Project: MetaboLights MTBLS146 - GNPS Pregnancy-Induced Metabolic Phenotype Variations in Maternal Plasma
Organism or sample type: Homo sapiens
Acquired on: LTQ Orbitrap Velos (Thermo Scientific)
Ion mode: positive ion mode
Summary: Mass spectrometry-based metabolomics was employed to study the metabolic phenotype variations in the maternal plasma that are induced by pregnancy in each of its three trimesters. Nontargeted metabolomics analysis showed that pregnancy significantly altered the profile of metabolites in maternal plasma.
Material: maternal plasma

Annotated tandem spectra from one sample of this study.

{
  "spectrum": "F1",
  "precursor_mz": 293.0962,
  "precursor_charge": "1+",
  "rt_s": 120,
  "ms2": {"132.0680": 17, "160.0615": [100, "C6H10NO4+ (*CCN(CC(=O)O)CC(=O)O)"], "247.0939": [10, "C9H15N2O6+ (loss of CH2O2)"]}
}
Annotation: [M+H]+ of C10H16N2O8: EDTA, O=C(O)CN(CCN(CC(=O)O)CC(=O)O)CC(=O)O. Confidence 0.94.
Possible structures for C10H16N2O8 [M+H]+ (probability): EDTA, O=C(O)CN(CCN(CC(=O)O)CC(=O)O)CC(=O)O 0.94 | none of these 0.06

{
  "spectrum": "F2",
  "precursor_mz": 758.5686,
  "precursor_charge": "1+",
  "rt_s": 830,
  "ms2": {"422.3436": 3, "443.3216": 2, "478.3427": 41, "479.3295": 12, "480.3330": 2, "496.3329": 100, "497.3450": 31, "498.3158": [5, "C23H49NO8P+"], "502.3177": 74, "503.3149": [24, "C26H48O7P+"], "504.2685": [6, "C24H43NO8P+"], "519.2883": 2, "520.3245": 21, "521.2964": 8, "522.3338": 2, "574.4501": 4, "575.4907": 25, "576.5015": [9, "C36H66NO4+ (loss of C6H15O4P)"], "577.5677": 2, "635.5414": 2, "697.3574": 1, "698.5007": 5, "699.4783": 4, "700.5625": 3, "701.5228": 1, "727.4616": 1}
}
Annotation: The ion is C42H81NO8P+. Confidence 0.91.
